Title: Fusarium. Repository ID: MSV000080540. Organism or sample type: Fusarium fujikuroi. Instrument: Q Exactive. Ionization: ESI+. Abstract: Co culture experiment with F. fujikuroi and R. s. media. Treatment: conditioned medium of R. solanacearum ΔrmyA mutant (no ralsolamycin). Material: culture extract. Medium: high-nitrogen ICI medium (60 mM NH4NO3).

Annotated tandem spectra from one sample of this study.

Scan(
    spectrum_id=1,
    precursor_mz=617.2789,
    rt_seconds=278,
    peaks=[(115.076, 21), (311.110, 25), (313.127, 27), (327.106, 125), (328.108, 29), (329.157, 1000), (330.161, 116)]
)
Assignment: Unknown.

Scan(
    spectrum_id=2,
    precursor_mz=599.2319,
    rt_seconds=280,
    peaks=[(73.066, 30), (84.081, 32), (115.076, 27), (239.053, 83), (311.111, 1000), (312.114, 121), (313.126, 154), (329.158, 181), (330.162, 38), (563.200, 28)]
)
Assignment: Not annotated.

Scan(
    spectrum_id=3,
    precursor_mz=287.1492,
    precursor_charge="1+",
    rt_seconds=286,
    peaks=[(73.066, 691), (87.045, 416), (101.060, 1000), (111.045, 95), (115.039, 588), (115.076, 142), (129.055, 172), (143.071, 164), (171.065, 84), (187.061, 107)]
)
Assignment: Ion C14H23O6+; neutral C14H22O6, RDBE 4; structure open.
Peak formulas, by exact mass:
m/z 187.061 C8H11O5+
m/z 171.065 C8H11O4+
m/z 129.055 C6H9O3+
m/z 115.076 C6H11O2+
m/z 115.039 C5H7O3+
m/z 111.045 C6H7O2+
m/z 101.060 C5H9O2+
m/z 87.045 C4H7O2+
m/z 73.066 C4H9O+

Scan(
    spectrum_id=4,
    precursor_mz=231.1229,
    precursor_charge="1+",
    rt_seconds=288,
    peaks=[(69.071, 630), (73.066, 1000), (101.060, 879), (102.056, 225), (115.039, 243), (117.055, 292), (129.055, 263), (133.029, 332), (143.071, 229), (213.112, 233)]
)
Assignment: Best ion formula, uncertain: C11H19O5+. Confidence 0.52.
Peak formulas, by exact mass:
m/z 213.112 C11H17O4+ (loss of H2O)
m/z 133.029 C8H5O2+ (loss of C3H14O3)
m/z 129.055 C6H9O3+
m/z 117.055 C5H9O3+
m/z 115.039 C5H7O3+
m/z 101.060 C5H9O2+
m/z 73.066 C4H9O+
m/z 69.071 C5H9+

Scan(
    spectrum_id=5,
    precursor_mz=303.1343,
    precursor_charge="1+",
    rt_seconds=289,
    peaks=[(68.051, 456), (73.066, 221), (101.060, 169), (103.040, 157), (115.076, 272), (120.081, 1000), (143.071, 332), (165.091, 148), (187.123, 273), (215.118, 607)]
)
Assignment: C16H19N2O4+; most likely C16H18N2O4 as [M+H]+. No structure assigned. Confidence 0.92.
Peak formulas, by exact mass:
m/z 215.118 C13H15N2O+ (loss of C3H4O3)
m/z 187.123 C12H15N2+
m/z 165.091 C10H13O2+
m/z 120.081 C8H10N+
m/z 115.076 C6H11O2+
m/z 103.040 C4H7O3+
m/z 101.060 C5H9O2+
m/z 73.066 C4H9O+
m/z 68.051 C4H6N+

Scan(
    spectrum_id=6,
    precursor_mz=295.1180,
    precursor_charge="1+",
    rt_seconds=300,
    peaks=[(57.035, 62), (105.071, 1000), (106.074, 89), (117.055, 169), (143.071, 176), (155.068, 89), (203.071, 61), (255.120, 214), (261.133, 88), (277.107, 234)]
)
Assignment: Best ion formula, uncertain: C15H19O6+. Another ion of the same compound would help confirm this. Confidence 0.74.
Peak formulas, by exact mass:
m/z 277.107 C15H17O5+ (loss of H2O)
m/z 203.071 C12H11O3+ (loss of C3H8O3)
m/z 117.055 C5H9O3+
m/z 105.071 C8H9+
m/z 57.035 C3H5O+

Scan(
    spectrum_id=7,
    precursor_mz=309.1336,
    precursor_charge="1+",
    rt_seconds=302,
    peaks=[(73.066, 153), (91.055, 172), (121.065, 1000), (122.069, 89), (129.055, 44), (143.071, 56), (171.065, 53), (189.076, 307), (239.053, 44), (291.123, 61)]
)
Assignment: Ion C16H21O6+; neutral C16H20O6, RDBE 7; structure open.
Peak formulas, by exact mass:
m/z 291.123 C16H19O5+ (loss of H2O)
m/z 189.076 C8H13O5+
m/z 171.065 C8H11O4+
m/z 129.055 C6H9O3+
m/z 121.065 C8H9O+
m/z 91.055 C7H7+
m/z 73.066 C4H9O+

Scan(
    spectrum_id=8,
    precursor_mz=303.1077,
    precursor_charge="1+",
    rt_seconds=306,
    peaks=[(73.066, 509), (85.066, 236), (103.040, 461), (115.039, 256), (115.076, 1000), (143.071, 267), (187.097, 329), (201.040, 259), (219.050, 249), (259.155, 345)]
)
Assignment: Formula only (level 4): C13H18O8, [M+H]+.
Peak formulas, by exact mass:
m/z 219.050 C8H11O7+ (loss of C5H8O)
m/z 201.040 C8H9O6+
m/z 187.097 C9H15O4+
m/z 115.076 C6H11O2+
m/z 115.039 C5H7O3+
m/z 103.040 C4H7O3+
m/z 85.066 C5H9O+
m/z 73.066 C4H9O+

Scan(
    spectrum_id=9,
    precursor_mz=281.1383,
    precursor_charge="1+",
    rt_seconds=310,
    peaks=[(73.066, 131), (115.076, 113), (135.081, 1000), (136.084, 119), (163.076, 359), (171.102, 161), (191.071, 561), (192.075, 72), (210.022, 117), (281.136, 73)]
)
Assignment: C15H21O5+; most likely C15H20O5 as [M+H]+. No structure assigned. Confidence 0.77.
Peak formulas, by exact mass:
m/z 191.071 C11H11O3+ (loss of C4H10O2)
m/z 171.102 C9H15O3+
m/z 163.076 C10H11O2+
m/z 135.081 C9H11O+
m/z 115.076 C6H11O2+
m/z 73.066 C4H9O+

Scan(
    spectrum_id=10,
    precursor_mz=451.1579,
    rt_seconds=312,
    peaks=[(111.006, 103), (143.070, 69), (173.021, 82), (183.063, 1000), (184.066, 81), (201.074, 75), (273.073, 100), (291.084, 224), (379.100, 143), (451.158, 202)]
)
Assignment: Unassigned.

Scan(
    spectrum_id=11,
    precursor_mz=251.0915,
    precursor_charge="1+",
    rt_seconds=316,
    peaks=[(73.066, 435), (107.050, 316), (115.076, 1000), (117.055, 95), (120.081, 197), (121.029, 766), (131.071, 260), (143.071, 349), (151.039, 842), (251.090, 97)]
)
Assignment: C13H15O5+ fits the precursor and fragments; [M+H]+ of C13H14O5. Structure not assigned.
Peak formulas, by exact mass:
m/z 251.090 C13H15O5+ (precursor)
m/z 151.039 C8H7O3+
m/z 131.071 C6H11O3+
m/z 121.029 C7H5O2+
m/z 117.055 C5H9O3+
m/z 115.076 C6H11O2+
m/z 107.050 C7H7O+
m/z 73.066 C4H9O+

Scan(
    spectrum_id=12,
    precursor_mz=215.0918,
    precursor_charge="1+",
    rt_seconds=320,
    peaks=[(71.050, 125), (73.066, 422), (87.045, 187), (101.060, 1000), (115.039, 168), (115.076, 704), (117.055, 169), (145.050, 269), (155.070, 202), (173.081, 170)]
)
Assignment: Best ion formula, uncertain: C10H15O5+. Confidence 0.83.
Peak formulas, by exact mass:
m/z 173.081 C8H13O4+ (loss of C2H2O)
m/z 155.070 C8H11O3+ (loss of C2H4O2)
m/z 145.050 C6H9O4+ (loss of C4H6O)
m/z 117.055 C5H9O3+ (loss of C5H6O2)
m/z 115.076 C6H11O2+
m/z 115.039 C5H7O3+
m/z 101.060 C5H9O2+
m/z 87.045 C4H7O2+
m/z 73.066 C4H9O+
m/z 71.050 C4H7O+

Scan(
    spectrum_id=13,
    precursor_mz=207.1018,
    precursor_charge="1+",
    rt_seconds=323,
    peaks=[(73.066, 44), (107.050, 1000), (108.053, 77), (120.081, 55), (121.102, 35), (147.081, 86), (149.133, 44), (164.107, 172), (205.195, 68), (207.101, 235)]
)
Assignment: Composition C12H15O3+; not identified further. Confidence 0.99.
Peak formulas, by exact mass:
m/z 207.101 C12H15O3+ (precursor)
m/z 147.081 C10H11O+ (loss of C2H4O2)
m/z 107.050 C7H7O+
m/z 73.066 C4H9O+

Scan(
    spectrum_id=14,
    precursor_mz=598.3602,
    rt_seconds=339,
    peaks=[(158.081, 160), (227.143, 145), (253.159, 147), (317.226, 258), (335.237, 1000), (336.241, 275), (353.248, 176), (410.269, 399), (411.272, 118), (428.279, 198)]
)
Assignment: Unknown.

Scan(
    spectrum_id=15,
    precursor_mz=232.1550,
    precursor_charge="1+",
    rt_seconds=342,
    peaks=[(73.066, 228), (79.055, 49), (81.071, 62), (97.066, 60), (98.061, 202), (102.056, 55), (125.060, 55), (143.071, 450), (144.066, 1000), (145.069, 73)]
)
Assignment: Composition C11H22NO4+; not identified further. Confidence 0.91.
Peak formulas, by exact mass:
m/z 144.066 C6H10NO3+ (loss of C5H12O)
m/z 125.060 C7H9O2+
m/z 102.056 C4H8NO2+
m/z 98.061 C5H8NO+
m/z 97.066 C6H9O+
m/z 81.071 C6H9+
m/z 79.055 C6H7+
m/z 73.066 C4H9O+

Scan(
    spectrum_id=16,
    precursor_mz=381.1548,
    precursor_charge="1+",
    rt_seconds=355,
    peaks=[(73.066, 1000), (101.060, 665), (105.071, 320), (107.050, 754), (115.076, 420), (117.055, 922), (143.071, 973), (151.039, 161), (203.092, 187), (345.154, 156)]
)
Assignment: Formula C19H24O8 ([M+H]+), rings plus double bonds: 8. No structure assigned.
Peak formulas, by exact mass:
m/z 203.092 C9H15O5+
m/z 151.039 C8H7O3+
m/z 117.055 C5H9O3+
m/z 115.076 C6H11O2+
m/z 107.050 C7H7O+
m/z 105.071 C8H9+
m/z 101.060 C5H9O2+
m/z 73.066 C4H9O+

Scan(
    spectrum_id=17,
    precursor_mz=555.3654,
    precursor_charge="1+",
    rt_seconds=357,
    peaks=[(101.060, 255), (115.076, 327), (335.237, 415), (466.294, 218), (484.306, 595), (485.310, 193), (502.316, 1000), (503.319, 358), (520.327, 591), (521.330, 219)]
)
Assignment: C29H51N2O8+; most likely C29H47NO8 as [M+NH4]+. No structure assigned. Likely class: Steroids and steroid derivatives. Confidence 0.94.
Peak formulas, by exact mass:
m/z 520.327 C29H46NO7+ (loss of H2O + NH3)
m/z 502.316 C29H44NO6+ (loss of 2 H2O + NH3)
m/z 484.306 C29H42NO5+ (loss of H9NO3)
m/z 115.076 C6H11O2+
m/z 101.060 C5H9O2+
Chance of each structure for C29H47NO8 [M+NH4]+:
CC(CCC(=O)NCC(=O)OCC(O)CO)C1CCC2C3C(=O)CC4CC(O)CCC4(C)C3CC(O)C12C (in silico) 16%
something else 84%

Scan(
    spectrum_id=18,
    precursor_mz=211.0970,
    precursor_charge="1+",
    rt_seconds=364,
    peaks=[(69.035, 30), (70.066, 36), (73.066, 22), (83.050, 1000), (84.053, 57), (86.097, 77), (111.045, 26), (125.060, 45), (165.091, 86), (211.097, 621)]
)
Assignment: C11H15O4+; most likely C11H14O4 as [M+H]+. No structure assigned. Confidence 0.91.
Peak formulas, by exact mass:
m/z 211.097 C11H15O4+ (precursor)
m/z 165.091 C10H13O2+ (loss of CH2O2)
m/z 125.060 C7H9O2+ (loss of C4H6O2)
m/z 83.050 C5H7O+

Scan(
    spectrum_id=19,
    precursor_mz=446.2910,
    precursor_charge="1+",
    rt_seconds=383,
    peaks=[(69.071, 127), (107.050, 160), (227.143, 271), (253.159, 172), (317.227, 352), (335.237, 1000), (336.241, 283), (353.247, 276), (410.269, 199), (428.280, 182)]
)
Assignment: Best ion formula, uncertain: C26H40NO5+. Another ion of the same compound would help confirm this. Confidence 0.66.
Peak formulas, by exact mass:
m/z 428.280 C26H38NO4+ (loss of H2O)
m/z 410.269 C26H36NO3+ (loss of 2 H2O)
m/z 353.247 C24H33O2+ (loss of C2H7NO3)
m/z 335.237 C24H31O+
m/z 317.227 C24H29+
m/z 253.159 C18H21O+
m/z 227.143 C16H19O+
m/z 107.050 C7H7O+
m/z 69.071 C5H9+

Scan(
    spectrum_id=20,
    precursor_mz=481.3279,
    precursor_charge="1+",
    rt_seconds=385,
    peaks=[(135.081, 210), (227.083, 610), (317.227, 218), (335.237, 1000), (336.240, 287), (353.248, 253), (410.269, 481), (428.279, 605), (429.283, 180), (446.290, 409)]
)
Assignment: C26H45N2O6+; most likely C26H41NO6 as [M+NH4]+. No structure assigned. Confidence 0.99.
Peak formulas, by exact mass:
m/z 446.290 C26H40NO5+ (loss of H2O + NH3)
m/z 428.279 C26H38NO4+ (loss of 2 H2O + NH3)
m/z 410.269 C26H36NO3+ (loss of H9NO3)
m/z 353.248 C24H33O2+
m/z 335.237 C24H31O+
m/z 317.227 C24H29+
m/z 227.083 C13H11N2O2+
m/z 135.081 C9H11O+
Chance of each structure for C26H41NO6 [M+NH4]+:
7-oxo-glycodeoxycholate, CC(CCC(=O)NCC(=O)O)C1CCC2C3C(=O)CC4CC(O)CCC4(C)C3CC(O)C12C 60%
something else 40%

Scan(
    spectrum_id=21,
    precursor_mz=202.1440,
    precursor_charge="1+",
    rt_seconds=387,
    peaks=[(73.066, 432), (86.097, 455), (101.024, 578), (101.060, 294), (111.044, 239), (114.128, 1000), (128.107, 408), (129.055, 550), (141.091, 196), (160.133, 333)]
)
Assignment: C10H20NO3+; most likely C10H19NO3 as [M+H]+. No structure assigned. Likely class: Carboxylic acids and derivatives. Confidence 1.00.
Peak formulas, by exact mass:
m/z 160.133 C8H18NO2+ (loss of C2H2O)
m/z 141.091 C8H13O2+ (loss of C2H7NO)
m/z 129.055 C6H9O3+ (loss of C4H11N)
m/z 128.107 C7H14NO+ (loss of C3H6O2)
m/z 114.128 C7H16N+ (loss of C3H4O3)
m/z 111.044 C6H7O2+ (loss of C4H13NO)
m/z 101.060 C5H9O2+
m/z 101.024 C4H5O3+
m/z 86.097 C5H12N+
m/z 73.066 C4H9O+
Chance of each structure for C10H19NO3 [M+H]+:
N-Acetylaminooctanoic acid, CCCCCCC(NC(C)=O)C(=O)O 16%
something else 84%

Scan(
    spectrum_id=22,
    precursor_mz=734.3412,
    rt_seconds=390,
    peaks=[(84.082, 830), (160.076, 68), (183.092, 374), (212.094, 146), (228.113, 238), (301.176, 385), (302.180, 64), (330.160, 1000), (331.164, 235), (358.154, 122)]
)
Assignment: No annotation.

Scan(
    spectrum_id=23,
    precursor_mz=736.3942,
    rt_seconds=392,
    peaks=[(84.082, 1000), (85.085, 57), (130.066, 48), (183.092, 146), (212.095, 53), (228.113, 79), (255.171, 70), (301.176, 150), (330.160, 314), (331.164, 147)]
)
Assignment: Unknown.

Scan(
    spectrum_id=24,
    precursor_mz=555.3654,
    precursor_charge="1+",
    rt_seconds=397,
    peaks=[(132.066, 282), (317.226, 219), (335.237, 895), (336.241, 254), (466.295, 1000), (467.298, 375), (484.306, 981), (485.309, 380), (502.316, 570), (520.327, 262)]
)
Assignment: C29H51N2O8+; most likely C29H47NO8 as [M+NH4]+. No structure assigned. Confidence 0.94.
Peak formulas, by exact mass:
m/z 520.327 C29H46NO7+ (loss of H2O + NH3)
m/z 502.316 C29H44NO6+ (loss of 2 H2O + NH3)
m/z 484.306 C29H42NO5+ (loss of H9NO3)
m/z 466.295 C29H40NO4+ (loss of H11NO4)
m/z 132.066 C5H10NO3+
Chance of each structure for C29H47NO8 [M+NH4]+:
CC(CCC(=O)NCC(=O)OCC(O)CO)C1CCC2C3C(=O)CC4CC(O)CCC4(C)C3CC(O)C12C (in silico) 16%
something else 84%

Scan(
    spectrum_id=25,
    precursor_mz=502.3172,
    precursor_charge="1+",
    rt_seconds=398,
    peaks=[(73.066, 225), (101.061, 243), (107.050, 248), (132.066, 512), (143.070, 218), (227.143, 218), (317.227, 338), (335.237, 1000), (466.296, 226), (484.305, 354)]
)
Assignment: Best ion formula, uncertain: C29H44NO6+. Confidence 0.56.
Peak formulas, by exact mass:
m/z 484.305 C29H42NO5+ (loss of H2O)
m/z 466.296 C29H40NO4+ (loss of 2 H2O)
m/z 335.237 C24H31O+
m/z 227.143 C16H19O+
m/z 132.066 C5H10NO3+
m/z 107.050 C7H7O+
m/z 101.061 C5H9O2+
m/z 73.066 C4H9O+

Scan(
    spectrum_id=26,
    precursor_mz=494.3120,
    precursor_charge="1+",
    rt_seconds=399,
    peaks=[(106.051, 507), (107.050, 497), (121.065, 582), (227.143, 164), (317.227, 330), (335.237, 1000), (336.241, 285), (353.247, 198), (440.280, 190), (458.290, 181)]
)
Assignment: C27H44NO7+; most likely C27H43NO7 as [M+H]+. No structure assigned. Likely class: Steroids and steroid derivatives. Confidence 0.97.
Peak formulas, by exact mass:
m/z 458.290 C27H40NO5+ (loss of 2 H2O)
m/z 440.280 C27H38NO4+ (loss of 3 H2O)
m/z 353.247 C24H33O2+
m/z 335.237 C24H31O+
m/z 317.227 C24H29+
m/z 227.143 C16H19O+
m/z 121.065 C8H9O+
m/z 107.050 C7H7O+
m/z 106.051 C3H8NO3+

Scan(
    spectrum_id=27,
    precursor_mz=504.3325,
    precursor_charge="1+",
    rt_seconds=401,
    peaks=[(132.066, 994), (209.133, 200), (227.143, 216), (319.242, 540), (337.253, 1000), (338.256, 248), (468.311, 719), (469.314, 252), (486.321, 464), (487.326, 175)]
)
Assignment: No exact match. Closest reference: Ser-CA, CC(CCC(=O)NC(CO)C(=O)O)C1CCC2C3C(O)CC4CC(O)CCC4(C)C3CC(O)C12C ([M+H-H2O]+ 478.3163), shifted by +26.0157 (+C2H2). That gives C29H46NO6+. The link is tentative.
Peak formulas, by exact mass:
m/z 486.321 C29H44NO5+ (loss of H2O)
m/z 468.311 C29H42NO4+ (loss of 2 H2O)
m/z 337.253 C24H33O+
m/z 227.143 C16H19O+
m/z 209.133 C16H17+
m/z 132.066 C5H10NO3+

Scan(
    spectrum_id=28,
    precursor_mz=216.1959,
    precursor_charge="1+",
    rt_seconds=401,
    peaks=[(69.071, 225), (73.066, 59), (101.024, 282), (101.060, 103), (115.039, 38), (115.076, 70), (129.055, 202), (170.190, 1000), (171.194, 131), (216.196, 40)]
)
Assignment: C12H26NO2+; most likely C12H25NO2 as [M+H]+. No structure assigned. Likely class: Carboxylic acids and derivatives. Confidence 1.00.
Peak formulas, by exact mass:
m/z 216.196 C12H26NO2+ (precursor)
m/z 170.190 C11H24N+ (loss of CH2O2)
m/z 115.076 C6H11O2+
m/z 101.060 C5H9O2+
m/z 73.066 C4H9O+
m/z 69.071 C5H9+

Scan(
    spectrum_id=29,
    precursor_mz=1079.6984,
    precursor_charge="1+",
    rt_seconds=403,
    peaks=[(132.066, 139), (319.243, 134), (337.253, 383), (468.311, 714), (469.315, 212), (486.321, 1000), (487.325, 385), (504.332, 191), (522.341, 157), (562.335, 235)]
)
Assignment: Composition C58H99N2O16+; not identified further. Likely class: Steroids and steroid derivatives. Confidence 0.96.
Peak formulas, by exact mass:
m/z 486.321 C29H44NO5+
m/z 468.311 C29H42NO4+
m/z 337.253 C24H33O+
m/z 319.243 C24H31+
m/z 132.066 C5H10NO3+
Chance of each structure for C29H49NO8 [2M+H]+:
CC(CCC(=O)NCC(=O)OCC(O)CO)C1CCC2C3C(O)CC4CC(O)CCC4(C)C3CC(O)C12C (in silico) 10%
something else 90%

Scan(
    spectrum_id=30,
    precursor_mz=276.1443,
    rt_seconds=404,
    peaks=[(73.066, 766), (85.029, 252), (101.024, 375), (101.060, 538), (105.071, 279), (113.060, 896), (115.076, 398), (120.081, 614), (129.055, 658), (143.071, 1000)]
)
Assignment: No confident match or formula.

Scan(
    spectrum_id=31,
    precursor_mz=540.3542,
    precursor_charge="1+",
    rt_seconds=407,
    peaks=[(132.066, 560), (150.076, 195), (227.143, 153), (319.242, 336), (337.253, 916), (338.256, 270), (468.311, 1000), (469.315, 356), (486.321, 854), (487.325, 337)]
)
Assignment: C29H50NO8+; most likely C29H49NO8 as [M+H]+. No structure assigned. Confidence 0.90.
Peak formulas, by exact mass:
m/z 486.321 C29H44NO5+ (loss of 3 H2O)
m/z 468.311 C29H42NO4+ (loss of H8O4)
m/z 227.143 C16H19O+
m/z 150.076 C5H12NO4+
m/z 132.066 C5H10NO3+
Chance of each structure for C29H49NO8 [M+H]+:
CC(CCC(=O)NCC(=O)OCC(O)CO)C1CCC2C3C(O)CC4CC(O)CCC4(C)C3CC(O)C12C (in silico) 21%
something else 79%

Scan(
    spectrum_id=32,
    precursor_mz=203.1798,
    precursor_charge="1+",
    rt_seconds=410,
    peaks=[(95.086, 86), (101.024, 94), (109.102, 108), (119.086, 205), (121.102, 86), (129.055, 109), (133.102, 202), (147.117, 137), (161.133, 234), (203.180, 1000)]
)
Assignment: Composition C15H23+; not identified further. Confidence 0.99.
Peak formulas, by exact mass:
m/z 203.180 C15H23+ (precursor)
m/z 161.133 C12H17+ (loss of C3H6)
m/z 147.117 C11H15+ (loss of C4H8)
m/z 133.102 C10H13+ (loss of C5H10)
m/z 121.102 C9H13+ (loss of C6H10)
m/z 119.086 C9H11+ (loss of C6H12)
m/z 109.102 C8H13+ (loss of C7H10)
m/z 95.086 C7H11+

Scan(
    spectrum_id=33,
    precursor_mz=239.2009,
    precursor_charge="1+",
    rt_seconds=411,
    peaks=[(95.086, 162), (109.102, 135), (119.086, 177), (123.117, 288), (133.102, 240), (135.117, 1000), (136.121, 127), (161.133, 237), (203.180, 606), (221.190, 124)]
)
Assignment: C15H27O2+; most likely C15H26O2 as [M+H]+. No structure assigned. Confidence 0.75.
Peak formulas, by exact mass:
m/z 221.190 C15H25O+ (loss of H2O)
m/z 203.180 C15H23+ (loss of 2 H2O)
m/z 161.133 C12H17+ (loss of C3H10O2)
m/z 135.117 C10H15+
m/z 123.117 C9H15+
m/z 119.086 C9H11+
m/z 109.102 C8H13+
m/z 95.086 C7H11+
Chance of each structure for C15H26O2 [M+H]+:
Bisabolol oxide A, CC1=CCC(C2(C)CCC(O)C(C)(C)O2)CC1 22%
Bisabolol oxide B, CC1=CCC(C2(C)CCC(C(C)(C)O)O2)CC1 7%
Armillariol A, CC1=CCC(C(C)=CCC(O)C(C)(C)O)CC1 5%
something else 66%

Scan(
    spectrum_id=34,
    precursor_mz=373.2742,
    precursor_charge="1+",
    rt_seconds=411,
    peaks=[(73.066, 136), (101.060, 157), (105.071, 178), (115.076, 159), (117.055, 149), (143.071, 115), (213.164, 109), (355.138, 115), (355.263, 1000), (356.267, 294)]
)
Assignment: Composition C24H37O3+; not identified further. Confidence 1.00.
Peak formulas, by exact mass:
m/z 355.263 C24H35O2+ (loss of H2O)
m/z 213.164 C16H21+
m/z 117.055 C5H9O3+
m/z 115.076 C6H11O2+
m/z 105.071 C8H9+
m/z 101.060 C5H9O2+
m/z 73.066 C4H9O+

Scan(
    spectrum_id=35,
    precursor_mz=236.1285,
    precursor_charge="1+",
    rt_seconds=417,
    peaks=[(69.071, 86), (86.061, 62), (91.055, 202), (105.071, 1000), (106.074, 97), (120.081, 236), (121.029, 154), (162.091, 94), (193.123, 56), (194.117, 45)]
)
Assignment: C13H18NO3+; most likely C13H17NO3 as [M+H]+. No structure assigned. Confidence 0.95.
Peak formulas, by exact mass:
m/z 194.117 C11H16NO2+ (loss of C2H2O)
m/z 193.123 C12H17O2+ (loss of HNCO)
m/z 162.091 C10H12NO+ (loss of C3H6O2)
m/z 121.029 C7H5O2+
m/z 120.081 C8H10N+
m/z 105.071 C8H9+
m/z 91.055 C7H7+
m/z 86.061 C4H8NO+
m/z 69.071 C5H9+

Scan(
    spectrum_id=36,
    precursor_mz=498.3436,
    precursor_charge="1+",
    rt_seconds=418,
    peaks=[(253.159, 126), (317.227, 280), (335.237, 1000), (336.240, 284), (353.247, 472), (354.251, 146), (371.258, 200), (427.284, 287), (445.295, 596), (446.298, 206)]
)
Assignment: C27H48NO7+; most likely C27H44O7 as [M+NH4]+. No structure assigned. Likely class: Steroids and steroid derivatives. Confidence 0.93.
Peak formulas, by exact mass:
m/z 445.295 C27H41O5+ (loss of 2 H2O + NH3)
m/z 427.284 C27H39O4+ (loss of H9NO3)
m/z 371.258 C24H35O3+
m/z 353.247 C24H33O2+
m/z 335.237 C24H31O+
m/z 253.159 C18H21O+
Chance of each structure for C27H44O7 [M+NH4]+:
CC(CCC(=O)OCC(O)CO)C1CCC2C3C(=O)CC4CC(O)CCC4(C)C3CC(O)C12C (in silico) 20%
something else 80%

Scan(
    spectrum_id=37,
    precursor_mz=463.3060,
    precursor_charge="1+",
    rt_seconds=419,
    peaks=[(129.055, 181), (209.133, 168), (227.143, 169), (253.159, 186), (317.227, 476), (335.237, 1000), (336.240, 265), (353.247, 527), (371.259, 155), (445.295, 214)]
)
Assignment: Composition C27H43O6+; not identified further. Confidence 0.91.
Peak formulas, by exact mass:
m/z 445.295 C27H41O5+ (loss of H2O)
m/z 371.259 C24H35O3+ (loss of C3H8O3)
m/z 353.247 C24H33O2+
m/z 335.237 C24H31O+
m/z 317.227 C24H29+
m/z 253.159 C18H21O+
m/z 227.143 C16H19O+
m/z 209.133 C16H17+
m/z 129.055 C6H9O3+

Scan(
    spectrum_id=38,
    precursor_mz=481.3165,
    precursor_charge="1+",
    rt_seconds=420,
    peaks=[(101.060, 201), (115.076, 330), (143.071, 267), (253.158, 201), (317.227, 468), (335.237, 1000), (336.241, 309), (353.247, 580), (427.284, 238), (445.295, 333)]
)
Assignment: C27H45O7+; most likely C27H44O7 as [M+H]+. No structure assigned. Confidence 0.97.
Peak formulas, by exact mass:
m/z 445.295 C27H41O5+ (loss of 2 H2O)
m/z 427.284 C27H39O4+ (loss of 3 H2O)
m/z 353.247 C24H33O2+
m/z 335.237 C24H31O+
m/z 317.227 C24H29+
m/z 253.158 C18H21O+
m/z 115.076 C6H11O2+
m/z 101.060 C5H9O2+
